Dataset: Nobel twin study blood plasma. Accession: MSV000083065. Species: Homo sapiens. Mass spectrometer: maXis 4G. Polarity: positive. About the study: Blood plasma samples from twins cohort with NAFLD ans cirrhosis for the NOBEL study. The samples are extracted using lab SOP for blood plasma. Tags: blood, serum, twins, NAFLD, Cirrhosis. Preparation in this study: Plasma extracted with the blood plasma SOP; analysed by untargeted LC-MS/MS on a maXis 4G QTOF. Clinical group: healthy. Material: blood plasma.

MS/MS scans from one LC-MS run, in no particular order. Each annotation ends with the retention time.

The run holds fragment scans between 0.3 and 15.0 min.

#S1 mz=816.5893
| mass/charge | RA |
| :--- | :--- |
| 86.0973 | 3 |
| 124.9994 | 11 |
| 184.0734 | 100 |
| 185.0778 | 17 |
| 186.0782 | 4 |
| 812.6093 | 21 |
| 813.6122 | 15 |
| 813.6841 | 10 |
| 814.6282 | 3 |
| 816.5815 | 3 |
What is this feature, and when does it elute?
Composition C46H84NNaO7P+; not identified further. Class: Glycerophospholipids. This ion alone may not settle the call. Observed at 14.0 min.

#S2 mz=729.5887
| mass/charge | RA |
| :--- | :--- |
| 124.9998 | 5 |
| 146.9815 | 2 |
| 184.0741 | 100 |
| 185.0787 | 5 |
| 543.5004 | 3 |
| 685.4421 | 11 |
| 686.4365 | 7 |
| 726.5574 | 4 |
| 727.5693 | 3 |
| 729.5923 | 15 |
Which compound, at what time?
Likely formula C41H81N2O6P ([M+H]+, ion C41H82N2O6P+). Class: Sphingolipids. Observed at 14.5 min.
Peak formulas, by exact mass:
  729.5923: C41H82N2O6P+ (precursor)
  184.0741: C5H15NO4P+
  124.9998: C2H6O4P+

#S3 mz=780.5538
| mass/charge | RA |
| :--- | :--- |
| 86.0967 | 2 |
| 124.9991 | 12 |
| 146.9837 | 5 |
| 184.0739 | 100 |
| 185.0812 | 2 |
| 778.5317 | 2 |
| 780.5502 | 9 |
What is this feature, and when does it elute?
Composition C42H80NNaO8P+; not identified further. Class: Glycerophospholipids. This ion alone may not settle the call. Observed at 13.6 min.
Peak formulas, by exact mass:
  780.5502: C42H80NNaO8P+ (precursor)
  146.9837: C4H4O4P+

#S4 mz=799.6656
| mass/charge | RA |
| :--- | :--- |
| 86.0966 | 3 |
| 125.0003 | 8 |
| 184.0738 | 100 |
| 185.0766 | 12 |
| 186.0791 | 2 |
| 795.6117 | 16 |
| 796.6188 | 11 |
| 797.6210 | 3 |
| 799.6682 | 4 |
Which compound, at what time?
sphingomyelin; SM 41:2;O2; C46H91N2O6P; [M+H]+. Observed at 12.8 min.
Peak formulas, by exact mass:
  799.6682: C46H92N2O6P+ (precursor)
  184.0738: C5H15NO4P+
  125.0003: C2H6O4P+

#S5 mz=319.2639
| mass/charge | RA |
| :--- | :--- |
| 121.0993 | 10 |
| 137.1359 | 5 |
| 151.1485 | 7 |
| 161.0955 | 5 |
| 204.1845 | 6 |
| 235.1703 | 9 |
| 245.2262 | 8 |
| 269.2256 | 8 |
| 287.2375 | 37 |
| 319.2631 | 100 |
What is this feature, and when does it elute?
Composition C21H35O2+; not identified further. Observed at 11.0 min.
Peak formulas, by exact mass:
  319.2631: C21H35O2+ (precursor)
  287.2375: C20H31O+ (loss of CH4O)
  269.2256: C20H29+ (loss of CH6O2)
  245.2262: C18H29+ (loss of C3H6O2)
  235.1703: C15H23O2+ (loss of C6H12)
  161.0955: C11H13O+ (loss of C10H22O)
  151.1485: C11H19+ (loss of C10H16O2)

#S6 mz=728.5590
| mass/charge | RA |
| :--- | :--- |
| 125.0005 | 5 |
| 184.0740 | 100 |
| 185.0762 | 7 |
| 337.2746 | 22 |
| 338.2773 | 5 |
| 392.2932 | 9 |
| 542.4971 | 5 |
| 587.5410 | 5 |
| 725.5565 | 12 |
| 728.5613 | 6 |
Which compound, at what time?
Composition C41H79NO7P+; not identified further. Class: Glycerophospholipids. Observed at 12.9 min.
Peak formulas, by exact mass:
  728.5613: C41H79NO7P+ (precursor)
  587.5410: C39H71O3+ (loss of C2H8NO4P)
  542.4971: C36H64NO2+ (loss of C5H15O5P)
  392.2932: C20H43NO4P+
  337.2746: C21H37O3+
  184.0740: C5H15NO4P+
  125.0005: C2H6O4P+

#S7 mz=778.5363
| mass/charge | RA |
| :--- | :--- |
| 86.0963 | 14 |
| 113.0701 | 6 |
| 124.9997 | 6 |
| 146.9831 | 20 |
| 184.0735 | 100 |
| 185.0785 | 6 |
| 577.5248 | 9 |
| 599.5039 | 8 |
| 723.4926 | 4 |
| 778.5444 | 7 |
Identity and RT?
[M+H]+ of PC 36:6, C44H76NO8P. Observed at 14.3 min.
Peak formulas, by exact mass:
  778.5444: C44H77NO8P+ (precursor)
  599.5039: C39H67O4+ (loss of C5H10NO4P)
  184.0735: C5H15NO4P+
  124.9997: C2H6O4P+
  86.0963: C5H12N+

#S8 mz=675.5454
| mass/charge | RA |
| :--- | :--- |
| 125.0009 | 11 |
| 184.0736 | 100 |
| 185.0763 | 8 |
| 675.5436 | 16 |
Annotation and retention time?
sphingomyelin; SM 32:1;O2; C37H75N2O6P; [M+H]+. Observed at 11.0 min.
Peak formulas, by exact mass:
  675.5436: C37H76N2O6P+ (precursor)
  184.0736: C5H15NO4P+
  125.0009: C2H6O4P+

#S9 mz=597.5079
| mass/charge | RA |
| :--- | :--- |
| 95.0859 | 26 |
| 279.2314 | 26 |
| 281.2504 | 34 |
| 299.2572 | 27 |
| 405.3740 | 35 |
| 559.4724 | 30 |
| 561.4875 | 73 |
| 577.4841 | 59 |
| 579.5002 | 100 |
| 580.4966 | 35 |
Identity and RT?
Ion formula probably C36H69O6+. Observed at 11.5 min.
Peak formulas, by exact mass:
  579.5002: C36H67O5+ (loss of H2O)
  561.4875: C36H65O4+ (loss of 2 H2O)
  405.3740: C27H49O2+ (loss of C9H20O4)
  299.2572: C18H35O3+
  279.2314: C18H31O2+
  95.0859: C7H11+
